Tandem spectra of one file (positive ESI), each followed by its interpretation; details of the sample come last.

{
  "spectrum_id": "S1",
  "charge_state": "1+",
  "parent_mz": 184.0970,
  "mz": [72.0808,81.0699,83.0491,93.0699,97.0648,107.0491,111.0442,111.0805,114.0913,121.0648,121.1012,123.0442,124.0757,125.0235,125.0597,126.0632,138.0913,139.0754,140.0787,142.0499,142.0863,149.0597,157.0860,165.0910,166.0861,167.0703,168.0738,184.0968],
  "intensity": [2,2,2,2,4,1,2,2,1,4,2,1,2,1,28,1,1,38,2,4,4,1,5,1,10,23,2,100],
  "label": ["C4H10N+ loss of C5H4O3","C6H9+ loss of C3H5NO3","C5H7O+ loss of C4H7NO2","C7H9+ loss of C2H5NO3","C6H9O+ loss of C3H5NO2","","C6H7O2+ loss of C3H7NO","C7H11O+ loss of C2H3NO2","","C8H9O+ loss of CH5NO2","","","C7H10NO+ loss of C2H4O2","","C7H9O2+ loss of C2H5NO","","","C8H11O2+ loss of CH3NO","","C6H8NO3+ loss of C3H6","C7H12NO2+ loss of C2H2O","","C8H13O3+ loss of HCN","","C9H12NO2+ loss of H2O","C9H11O3+ loss of NH3","","precursor"]
}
Likely formula C9H13NO3 ([M+H]+, ion C9H14NO3+). (p = 0.92). Retention time: 386 s.
Ranked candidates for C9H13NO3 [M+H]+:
3-Aipta, CC(=O)C1=C(O)C(C(C)C)NC1=O: 0.15
something else: 0.85

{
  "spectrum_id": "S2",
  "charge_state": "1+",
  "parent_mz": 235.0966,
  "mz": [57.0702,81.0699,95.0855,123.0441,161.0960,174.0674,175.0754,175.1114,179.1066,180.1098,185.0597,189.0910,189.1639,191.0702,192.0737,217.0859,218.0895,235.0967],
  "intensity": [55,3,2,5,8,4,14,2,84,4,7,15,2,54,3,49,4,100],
  "label": ["C4H9+ loss of C9H6O4","","","C7H7O2+ loss of C6H8O2","C11H13O+ loss of C2H2O3","","C11H11O2+ loss of C2H4O2","","C11H15O2+ loss of C2O2","","C12H9O2+ loss of CH6O2","C12H13O2+ loss of CH2O2","","C11H11O3+ loss of C2H4O","","C13H13O3+ loss of H2O","","precursor"]
}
Ion formula C13H15O4+; adduct and structure open. (p = 1.00). Retention time: 387 s.

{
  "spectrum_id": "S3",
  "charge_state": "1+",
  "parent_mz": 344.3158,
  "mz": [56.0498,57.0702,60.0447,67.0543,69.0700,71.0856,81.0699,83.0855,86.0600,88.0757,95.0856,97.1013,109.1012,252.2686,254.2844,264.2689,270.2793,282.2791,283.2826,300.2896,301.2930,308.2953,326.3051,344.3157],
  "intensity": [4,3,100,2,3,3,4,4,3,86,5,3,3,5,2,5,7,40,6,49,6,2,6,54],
  "label": ["","","C2H6NO+","","","","C6H9+","","","C4H10NO+","C7H11+","","","C17H34N+ loss of C3H8O3","","C18H34N+ loss of C2H8O3","C17H36NO+ loss of C3H6O2","C18H36NO+ loss of C2H6O2","","C18H38NO2+ loss of C2H4O","","","C20H40NO2+ loss of H2O","precursor"]
}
Likely formula C20H41NO3 ([M+H]+, ion C20H42NO3+). (p = 0.70). Retention time: 387 s.
Ranked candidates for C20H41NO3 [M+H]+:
4-(hydroxymethyl)-2-methyl-6-tetradecyl-1,3-oxazinan-5-ol, CCCCCCCCCCCCCCC1OC(C)NC(CO)C1O: 0.39
something else: 0.61

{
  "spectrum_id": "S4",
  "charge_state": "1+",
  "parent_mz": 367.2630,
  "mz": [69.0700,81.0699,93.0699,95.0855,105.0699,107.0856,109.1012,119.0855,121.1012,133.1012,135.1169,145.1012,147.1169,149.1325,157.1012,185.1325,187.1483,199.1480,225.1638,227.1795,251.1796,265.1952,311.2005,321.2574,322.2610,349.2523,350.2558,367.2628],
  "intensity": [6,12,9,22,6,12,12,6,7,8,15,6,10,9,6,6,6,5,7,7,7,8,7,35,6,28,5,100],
  "label": ["C5H9+","C6H9+","C7H9+","C7H11+","C8H9+","C8H11+","C8H13+","C9H11+","C9H13+","C10H13+","C10H15+","C11H13+","C11H15+","C11H17+","C12H13+","C14H17+ loss of C11H18O2","C14H19+ loss of C11H16O2","C15H19+ loss of C10H16O2","C17H21+ loss of C8H14O2","C17H23+ loss of C8H12O2","C19H23+ loss of C6H12O2","C20H25+ loss of C5H10O2","C21H27O2+ loss of C4H8","C24H33+ loss of CH2O2","","C25H33O+ loss of H2O","","precursor"]
}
Ion formula probably C25H35O2+. (p = 0.81). Retention time: 388 s.

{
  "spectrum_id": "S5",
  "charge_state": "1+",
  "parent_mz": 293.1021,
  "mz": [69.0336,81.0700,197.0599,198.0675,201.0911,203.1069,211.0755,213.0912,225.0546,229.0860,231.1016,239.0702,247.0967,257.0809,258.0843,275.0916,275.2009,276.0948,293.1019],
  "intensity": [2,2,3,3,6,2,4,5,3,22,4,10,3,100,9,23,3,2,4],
  "label": ["","","C13H9O2+ loss of C2H8O4","","C13H13O2+ loss of C2H4O4","C13H15O2+ loss of C2H2O4","C14H11O2+ loss of CH6O4","C14H13O2+ loss of CH4O4","C14H9O3+ loss of CH8O3","C14H13O3+ loss of CH2O2 + H2O","C14H15O3+ loss of CH2O3","C15H11O3+ loss of 3 H2O","C14H15O4+ loss of CH2O2","C15H13O4+ loss of 2 H2O","","C15H15O5+ loss of H2O","","","precursor"]
}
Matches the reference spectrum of Altenuene. Formula C15H16O6, ion [M+H]+, structure OC1CC2(C)OC(=O)c3c(O)cc(OC)cc3C2=CC1O. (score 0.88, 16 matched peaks). Retention time: 390 s.

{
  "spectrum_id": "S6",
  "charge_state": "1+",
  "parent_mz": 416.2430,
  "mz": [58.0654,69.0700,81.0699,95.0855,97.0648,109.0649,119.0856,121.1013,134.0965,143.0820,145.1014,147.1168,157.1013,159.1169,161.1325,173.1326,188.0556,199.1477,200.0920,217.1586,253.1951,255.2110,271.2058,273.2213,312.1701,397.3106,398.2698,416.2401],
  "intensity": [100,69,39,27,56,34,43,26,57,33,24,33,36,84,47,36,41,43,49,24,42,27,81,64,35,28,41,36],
  "label": ["C3H8N+","C5H9+","C6H9+","C7H11+","C6H9O+","C7H9O+","C9H11+","C9H13+","C9H12N+","","C11H13+","C11H15+","C12H13+","C12H15+","C12H17+","C13H17+","C7H10NO5+","C15H19+","C9H14NO4+","C15H21O+ loss of C9H13NO4","C19H25+ loss of C5H9NO5","C19H27+ loss of C5H7NO5","C19H27O+ loss of C5H7NO4","C19H29O+ loss of C5H5NO4","","","","precursor"]
}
Likely formula C24H33NO5 ([M+H]+, ion C24H34NO5+). (p = 0.79). Retention time: 390 s.

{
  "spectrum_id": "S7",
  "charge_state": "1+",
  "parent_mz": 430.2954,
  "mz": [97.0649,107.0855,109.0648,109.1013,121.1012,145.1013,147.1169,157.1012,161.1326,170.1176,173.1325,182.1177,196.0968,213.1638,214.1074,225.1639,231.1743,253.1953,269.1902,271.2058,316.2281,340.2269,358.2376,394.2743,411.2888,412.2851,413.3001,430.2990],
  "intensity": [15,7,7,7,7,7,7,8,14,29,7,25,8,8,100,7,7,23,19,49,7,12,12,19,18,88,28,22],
  "label": ["C6H9O+","C8H11+","","C8H13+","C9H13+","C11H13+","C11H15+","","C12H17+","C9H16NO2+","","C10H16NO2+","C10H14NO3+","C16H21+","C10H16NO4+","C17H21+","C16H23O+ loss of C10H17NO3","","","","C20H30NO2+ loss of C6H10O2","C22H30NO2+ loss of C4H10O2","C22H32NO3+ loss of C4H8O","C26H36NO2+ loss of 2 H2O","","C26H38NO3+ loss of H2O","","precursor"]
}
[M+H]+ of C26H39NO4; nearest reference Oc1c(C(=O)C2C3C(C)CC(C)CC3C=CC2C2(C)OC2C)c(O)n(C)c1C(C)CC, or a close isomer. Retention time: 390 s.

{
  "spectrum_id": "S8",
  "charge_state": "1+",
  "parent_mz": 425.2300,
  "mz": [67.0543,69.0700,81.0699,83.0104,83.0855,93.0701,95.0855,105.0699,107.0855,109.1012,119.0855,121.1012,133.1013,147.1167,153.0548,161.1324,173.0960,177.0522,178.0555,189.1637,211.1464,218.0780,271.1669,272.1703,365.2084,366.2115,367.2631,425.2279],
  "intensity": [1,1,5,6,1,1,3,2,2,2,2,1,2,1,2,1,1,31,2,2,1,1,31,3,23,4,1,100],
  "label": ["","","C6H9+","C2H4NaO2+","","","C7H11+","C8H9+","C8H11+","C8H13+","C9H11+","","C10H13+","C11H15+","C8H9O3+","","","C8H10NaO3+","","C14H21+","","","C16H24NaO2+ loss of C8H10O3","","C22H30NaO3+ loss of C2H4O2","","","precursor"]
}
Likely formula C24H34O5 ([M+Na]+, ion C24H34NaO5+). (p = 0.97). Retention time: 391 s.

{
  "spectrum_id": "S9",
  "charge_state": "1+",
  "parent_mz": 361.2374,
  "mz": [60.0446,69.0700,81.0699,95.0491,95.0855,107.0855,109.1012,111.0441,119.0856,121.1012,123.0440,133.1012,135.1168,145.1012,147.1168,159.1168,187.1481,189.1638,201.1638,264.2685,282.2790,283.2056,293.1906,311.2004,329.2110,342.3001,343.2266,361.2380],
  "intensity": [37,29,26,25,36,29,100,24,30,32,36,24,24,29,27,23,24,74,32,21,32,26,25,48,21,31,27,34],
  "label": ["","C5H9+","C6H9+","C6H7O+","C7H11+","C8H11+","C8H13+","C6H7O2+","C9H11+","C9H13+","C7H7O2+","C10H13+","C10H15+","C11H13+","C11H15+","C12H15+","C14H19+ loss of C8H14O4","C14H21+ loss of C8H12O4","C15H21+ loss of C7H12O4","","","C20H27O+ loss of C2H6O3","C21H25O+ loss of CH8O3","C21H27O2+ loss of CH6O2","C21H29O3+ loss of CH4O","","C22H31O3+ loss of H2O","precursor"]
}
Ion formula C22H33O4+; adduct and structure open. Likely class: Prenol lipids. (p = 1.00). Retention time: 393 s.

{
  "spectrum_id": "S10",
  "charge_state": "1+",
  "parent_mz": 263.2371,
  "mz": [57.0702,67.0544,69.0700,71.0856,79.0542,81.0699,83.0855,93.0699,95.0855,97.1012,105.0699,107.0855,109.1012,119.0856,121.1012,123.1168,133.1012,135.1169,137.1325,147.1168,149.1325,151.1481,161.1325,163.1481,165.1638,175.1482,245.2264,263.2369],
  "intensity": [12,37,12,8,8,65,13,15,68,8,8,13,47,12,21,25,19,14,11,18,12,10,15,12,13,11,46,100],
  "label": ["C4H9+","C5H7+ loss of C13H24O","C5H9+ loss of C13H22O","C5H11+ loss of C13H20O","C6H7+ loss of C12H24O","C6H9+ loss of C12H22O","C6H11+ loss of C12H20O","C7H9+ loss of C11H22O","C7H11+ loss of C11H20O","C7H13+ loss of C11H18O","C8H9+ loss of C10H22O","C8H11+ loss of C10H20O","C8H13+ loss of C10H18O","C9H11+ loss of C9H20O","C9H13+ loss of C9H18O","C9H15+ loss of C9H16O","C10H13+ loss of C8H18O","C10H15+ loss of C8H16O","C10H17+ loss of C8H14O","C11H15+ loss of C7H16O","C11H17+ loss of C7H14O","C11H19+ loss of C7H12O","C12H17+ loss of C6H14O","C12H19+ loss of C6H12O","C12H21+ loss of C6H10O","C13H19+ loss of C5H12O","C18H29+ loss of H2O","precursor"]
}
Ion formula C18H31O+; adduct and structure open. (p = 1.00). Retention time: 393 s.

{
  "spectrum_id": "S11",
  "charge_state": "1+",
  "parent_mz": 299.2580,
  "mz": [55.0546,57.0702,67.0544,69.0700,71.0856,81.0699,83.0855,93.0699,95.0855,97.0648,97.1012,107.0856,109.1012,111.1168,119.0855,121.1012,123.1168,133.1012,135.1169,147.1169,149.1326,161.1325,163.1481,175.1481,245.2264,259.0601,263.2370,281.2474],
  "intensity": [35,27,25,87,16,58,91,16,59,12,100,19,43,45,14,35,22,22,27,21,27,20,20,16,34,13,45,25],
  "label": ["C4H7+","C4H9+","C5H7+","C5H9+","C5H11+","C6H9+","C6H11+","C7H9+","C7H11+","C6H9O+","C7H13+","C8H11+ loss of C10H24O3","C8H13+ loss of C10H22O3","C8H15+ loss of C10H20O3","C9H11+ loss of C9H24O3","C9H13+ loss of C9H22O3","C9H15+ loss of C9H20O3","C10H13+ loss of C8H22O3","C10H15+ loss of C8H20O3","C11H15+ loss of C7H20O3","C11H17+ loss of C7H18O3","C12H17+ loss of C6H18O3","C12H19+ loss of C6H16O3","","C18H29+ loss of 3 H2O","","C18H31O+ loss of 2 H2O","C18H33O2+ loss of H2O"]
}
Ion formula C18H35O3+; adduct and structure open. (p = 1.00). Retention time: 395 s.

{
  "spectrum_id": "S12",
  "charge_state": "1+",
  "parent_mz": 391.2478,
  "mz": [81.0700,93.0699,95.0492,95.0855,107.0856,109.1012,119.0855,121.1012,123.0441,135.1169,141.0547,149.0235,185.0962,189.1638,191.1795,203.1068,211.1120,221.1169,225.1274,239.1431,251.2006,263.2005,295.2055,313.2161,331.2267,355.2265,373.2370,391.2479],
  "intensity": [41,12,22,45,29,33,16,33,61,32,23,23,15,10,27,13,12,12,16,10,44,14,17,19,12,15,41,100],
  "label": ["C6H9+","C7H9+","C6H7O+","C7H11+","C8H11+","C8H13+","C9H11+","C9H13+","C7H7O2+","C10H15+","C7H9O3+","C8H5O3+","C13H13O+","C14H21+","C14H23+","C13H15O2+ loss of C10H20O3","C15H15O+ loss of C8H20O4","C13H17O3+ loss of C10H18O2","","","C16H27O2+ loss of C7H8O3","C17H27O2+ loss of C6H8O3","C21H27O+ loss of C2H8O4","C21H29O2+ loss of C2H6O3","C21H31O3+ loss of C2H4O2","C23H31O3+ loss of 2 H2O","C23H33O4+ loss of H2O","precursor"]
}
Ion formula C23H35O5+; adduct and structure open. (p = 1.00). Retention time: 396 s.

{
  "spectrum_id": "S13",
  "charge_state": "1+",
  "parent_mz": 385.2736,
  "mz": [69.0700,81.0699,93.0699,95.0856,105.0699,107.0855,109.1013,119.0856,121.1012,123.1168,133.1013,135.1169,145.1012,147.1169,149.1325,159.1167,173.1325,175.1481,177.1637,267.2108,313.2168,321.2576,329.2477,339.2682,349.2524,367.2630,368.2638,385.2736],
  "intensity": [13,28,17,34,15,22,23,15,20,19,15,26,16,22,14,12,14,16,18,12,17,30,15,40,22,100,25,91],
  "label": ["C5H9+","C6H9+","C7H9+","C7H11+","C8H9+","C8H11+","C8H13+","C9H11+","C9H13+","C9H15+","C10H13+","C10H15+","C11H13+","C11H15+","C11H17+","C12H15+","C13H17+","C13H19+","C13H21+","C20H27+ loss of C5H10O3","C21H29O2+ loss of C4H8O","C24H33+ loss of CH2O2 + H2O","C22H33O2+ loss of C3H4O","C24H35O+ loss of CH2O2","C25H33O+ loss of 2 H2O","C25H35O2+ loss of H2O","","precursor"]
}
Ion formula C25H37O3+; adduct and structure open. (p = 1.00). Retention time: 396 s.

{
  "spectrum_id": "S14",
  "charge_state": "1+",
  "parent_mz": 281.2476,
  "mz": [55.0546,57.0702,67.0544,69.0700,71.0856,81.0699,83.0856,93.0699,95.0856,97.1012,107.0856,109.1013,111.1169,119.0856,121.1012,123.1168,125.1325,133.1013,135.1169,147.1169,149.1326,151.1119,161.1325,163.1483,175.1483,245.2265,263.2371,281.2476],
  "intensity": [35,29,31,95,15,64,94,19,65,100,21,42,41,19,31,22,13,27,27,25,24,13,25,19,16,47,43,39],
  "label": ["C4H7+","C4H9+","C5H7+","C5H9+","C5H11+","C6H9+","C6H11+ loss of C12H22O2","C7H9+ loss of C11H24O2","C7H11+ loss of C11H22O2","C7H13+ loss of C11H20O2","C8H11+ loss of C10H22O2","C8H13+ loss of C10H20O2","C8H15+ loss of C10H18O2","C9H11+ loss of C9H22O2","C9H13+ loss of C9H20O2","C9H15+ loss of C9H18O2","C9H17+ loss of C9H16O2","C10H13+ loss of C8H20O2","C10H15+ loss of C8H18O2","C11H15+ loss of C7H18O2","C11H17+ loss of C7H16O2","C10H15O+ loss of C8H18O","","C12H19+ loss of C6H14O2","","C18H29+ loss of 2 H2O","C18H31O+ loss of H2O","precursor"]
}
Ion formula C18H33O2+; adduct and structure open. (p = 1.00) Possibly an in-source product of S11. Retention time: 396 s.

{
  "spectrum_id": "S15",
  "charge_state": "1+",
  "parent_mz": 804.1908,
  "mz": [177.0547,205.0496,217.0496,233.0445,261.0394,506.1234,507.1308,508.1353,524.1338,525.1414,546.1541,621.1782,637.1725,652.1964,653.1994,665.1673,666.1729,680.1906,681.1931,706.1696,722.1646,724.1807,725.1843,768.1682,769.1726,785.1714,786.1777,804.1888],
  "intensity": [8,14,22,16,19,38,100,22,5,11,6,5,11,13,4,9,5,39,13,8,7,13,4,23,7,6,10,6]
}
Not annotated. Retention time: 396 s.

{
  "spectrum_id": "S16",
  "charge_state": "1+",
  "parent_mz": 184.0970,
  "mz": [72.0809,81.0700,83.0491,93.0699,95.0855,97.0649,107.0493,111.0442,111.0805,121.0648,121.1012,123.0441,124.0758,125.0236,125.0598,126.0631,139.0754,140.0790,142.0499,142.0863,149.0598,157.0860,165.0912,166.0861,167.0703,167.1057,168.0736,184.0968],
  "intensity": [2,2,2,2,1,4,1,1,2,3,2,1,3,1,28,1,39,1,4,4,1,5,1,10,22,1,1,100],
  "label": ["C4H10N+ loss of C5H4O3","C6H9+ loss of C3H5NO3","C5H7O+ loss of C4H7NO2","C7H9+ loss of C2H5NO3","","C6H9O+ loss of C3H5NO2","","","C7H11O+ loss of C2H3NO2","C8H9O+ loss of CH5NO2","","","C7H10NO+ loss of C2H4O2","","C7H9O2+ loss of C2H5NO","","C8H11O2+ loss of CH3NO","","C6H8NO3+ loss of C3H6","C7H12NO2+ loss of C2H2O","","C8H13O3+ loss of HCN","","C9H12NO2+ loss of H2O","C9H11O3+ loss of NH3","","","precursor"]
}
Likely formula C9H13NO3 ([M+H]+, ion C9H14NO3+). (p = 0.92). Retention time: 396 s.
Ranked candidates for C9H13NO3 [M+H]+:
3-Aipta, CC(=O)C1=C(O)C(C(C)C)NC1=O: 0.15
something else: 0.85

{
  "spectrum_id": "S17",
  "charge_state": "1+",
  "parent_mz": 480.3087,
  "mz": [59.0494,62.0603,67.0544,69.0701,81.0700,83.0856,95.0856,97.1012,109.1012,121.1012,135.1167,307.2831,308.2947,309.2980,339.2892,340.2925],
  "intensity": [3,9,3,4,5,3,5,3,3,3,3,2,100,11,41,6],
  "label": ["","C2H8NO+","","C5H9+","C6H9+","","C7H11+","","","","","","C20H38NO+ loss of C3H9O6P","","C21H39O3+ loss of C2H8NO4P",""]
}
lysophosphatidylethanolamine; LPE 18:1; C23H46NO7P; [M+H]+. Retention time: 398 s.

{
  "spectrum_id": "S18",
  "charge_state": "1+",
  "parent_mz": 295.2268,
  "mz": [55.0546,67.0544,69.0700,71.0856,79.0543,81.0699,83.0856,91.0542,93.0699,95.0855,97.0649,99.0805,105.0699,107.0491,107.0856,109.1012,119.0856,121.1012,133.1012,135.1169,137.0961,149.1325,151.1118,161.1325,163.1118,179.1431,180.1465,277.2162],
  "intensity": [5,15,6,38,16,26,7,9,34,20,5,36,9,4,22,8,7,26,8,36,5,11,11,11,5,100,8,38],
  "label": ["C4H7+","C5H7+","C5H9+","C5H11+","C6H7+","C6H9+","C6H11+","C7H7+","C7H9+","C7H11+","C6H9O+ loss of C12H22O2","C6H11O+ loss of C12H20O2","C8H9+ loss of C10H22O3","C7H7O+ loss of C11H24O2","C8H11+ loss of C10H20O3","C8H13+ loss of C10H18O3","C9H11+ loss of C9H20O3","C9H13+ loss of C9H18O3","C10H13+ loss of C8H18O3","C10H15+ loss of C8H16O3","C9H13O+ loss of C9H18O2","C11H17+ loss of C7H14O3","C10H15O+ loss of C8H16O2","C12H17+ loss of C6H14O3","C11H15O+ loss of C7H16O2","C12H19O+ loss of C6H12O2","","C18H29O2+ loss of H2O"]
}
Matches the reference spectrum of FA 18:3;O: C18H30O3, ion [M+H]+. The places of the oxygens and of any double bond are not determined. Retention time: 398 s.

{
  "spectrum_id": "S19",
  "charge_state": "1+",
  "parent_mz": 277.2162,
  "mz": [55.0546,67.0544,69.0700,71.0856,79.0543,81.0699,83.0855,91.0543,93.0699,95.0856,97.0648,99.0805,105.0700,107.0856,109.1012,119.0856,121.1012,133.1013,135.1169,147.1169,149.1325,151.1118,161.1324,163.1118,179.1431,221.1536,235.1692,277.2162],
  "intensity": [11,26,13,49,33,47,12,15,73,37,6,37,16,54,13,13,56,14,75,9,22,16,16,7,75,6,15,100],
  "label": ["C4H7+","C5H7+","C5H9+","C5H11+","C6H7+ loss of C12H22O2","C6H9+ loss of C12H20O2","C6H11+ loss of C12H18O2","C7H7+ loss of C11H22O2","C7H9+ loss of C11H20O2","C7H11+ loss of C11H18O2","C6H9O+ loss of C12H20O","C6H11O+ loss of C12H18O","C8H9+ loss of C10H20O2","C8H11+ loss of C10H18O2","C8H13+ loss of C10H16O2","C9H11+ loss of C9H18O2","C9H13+ loss of C9H16O2","C10H13+ loss of C8H16O2","C10H15+ loss of C8H14O2","C11H15+ loss of C7H14O2","C11H17+ loss of C7H12O2","C10H15O+ loss of C8H14O","C12H17+ loss of C6H12O2","C11H15O+ loss of C7H14O","C12H19O+ loss of C6H10O","C14H21O2+ loss of C4H8","C15H23O2+ loss of C3H6","precursor"]
}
Ion formula C18H29O2+; adduct and structure open. (p = 1.00). Retention time: 399 s.

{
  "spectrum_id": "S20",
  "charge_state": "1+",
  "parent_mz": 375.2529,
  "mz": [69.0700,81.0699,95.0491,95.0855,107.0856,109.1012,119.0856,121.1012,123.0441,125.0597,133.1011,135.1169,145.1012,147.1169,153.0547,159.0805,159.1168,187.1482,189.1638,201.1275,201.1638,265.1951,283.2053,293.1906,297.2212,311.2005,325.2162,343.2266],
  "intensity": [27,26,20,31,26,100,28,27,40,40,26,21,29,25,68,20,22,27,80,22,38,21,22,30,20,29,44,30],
  "label": ["C5H9+","C6H9+","C6H7O+","C7H11+","C8H11+","C8H13+","C9H11+","C9H13+","C7H7O2+","C7H9O2+","C10H13+","C10H15+","C11H13+","C11H15+","C8H9O3+","C11H11O+","C12H15+","C14H19+ loss of C9H16O4","C14H21+ loss of C9H14O4","C14H17O+ loss of C9H18O3","C15H21+ loss of C8H14O4","C20H25+ loss of C3H10O4","C20H27O+ loss of C3H8O3","C21H25O+ loss of C2H10O3","C21H29O+ loss of C2H6O3","C21H27O2+ loss of C2H8O2","C22H29O2+ loss of CH6O2","C22H31O3+ loss of CH4O"]
}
Ion formula C23H35O4+; adduct and structure open. Likely class: Prenol lipids. (p = 0.99). Retention time: 400 s.

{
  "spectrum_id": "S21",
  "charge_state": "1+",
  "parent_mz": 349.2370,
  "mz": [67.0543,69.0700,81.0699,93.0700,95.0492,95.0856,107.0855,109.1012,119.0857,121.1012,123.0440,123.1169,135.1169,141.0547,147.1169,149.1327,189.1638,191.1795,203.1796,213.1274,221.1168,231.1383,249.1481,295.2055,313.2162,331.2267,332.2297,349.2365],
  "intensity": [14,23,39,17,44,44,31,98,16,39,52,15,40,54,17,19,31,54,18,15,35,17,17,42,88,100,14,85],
  "label": ["C5H7+","C5H9+","C6H9+","C7H9+","C6H7O+","C7H11+","C8H11+","C8H13+","C9H11+","C9H13+","C7H7O2+","C9H15+","C10H15+","C7H9O3+","C11H15+","C11H17+","C14H21+ loss of C7H12O4","C14H23+ loss of C7H10O4","C15H23+ loss of C6H10O4","","C13H17O3+ loss of C8H16O","C15H19O2+ loss of C6H14O2","C15H21O3+ loss of C6H12O","C21H27O+ loss of 3 H2O","C21H29O2+ loss of 2 H2O","C21H31O3+ loss of H2O","","precursor"]
}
Ion formula C21H33O4+; adduct and structure open. (p = 1.00). Retention time: 402 s.

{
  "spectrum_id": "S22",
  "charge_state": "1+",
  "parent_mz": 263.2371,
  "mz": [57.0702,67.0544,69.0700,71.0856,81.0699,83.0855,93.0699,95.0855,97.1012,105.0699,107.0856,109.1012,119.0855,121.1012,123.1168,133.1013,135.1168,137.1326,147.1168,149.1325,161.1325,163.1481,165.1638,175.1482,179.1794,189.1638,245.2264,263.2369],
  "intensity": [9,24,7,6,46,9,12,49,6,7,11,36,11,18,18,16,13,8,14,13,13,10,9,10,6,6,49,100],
  "label": ["C4H9+","C5H7+ loss of C13H24O","C5H9+ loss of C13H22O","C5H11+ loss of C13H20O","C6H9+ loss of C12H22O","C6H11+ loss of C12H20O","C7H9+ loss of C11H22O","C7H11+ loss of C11H20O","C7H13+ loss of C11H18O","C8H9+ loss of C10H22O","C8H11+ loss of C10H20O","C8H13+ loss of C10H18O","C9H11+ loss of C9H20O","C9H13+ loss of C9H18O","C9H15+ loss of C9H16O","C10H13+ loss of C8H18O","C10H15+ loss of C8H16O","C10H17+ loss of C8H14O","C11H15+ loss of C7H16O","C11H17+ loss of C7H14O","C12H17+ loss of C6H14O","C12H19+ loss of C6H12O","C12H21+ loss of C6H10O","C13H19+ loss of C5H12O","C13H23+ loss of C5H8O","C14H21+ loss of C4H10O","C18H29+ loss of H2O","precursor"]
}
Ion formula C18H31O+; adduct and structure open. (p = 1.00). Retention time: 404 s.

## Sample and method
Species: Alternaria
Instrument: Q Exactive
Preparation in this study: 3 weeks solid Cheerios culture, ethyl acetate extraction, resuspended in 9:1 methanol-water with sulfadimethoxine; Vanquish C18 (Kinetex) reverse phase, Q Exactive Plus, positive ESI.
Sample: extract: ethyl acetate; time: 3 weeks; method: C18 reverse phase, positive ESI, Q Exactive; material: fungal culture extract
Project: Chemical and Genetic Fungal Diversity
Tags: LCMS, ALTERNARIA
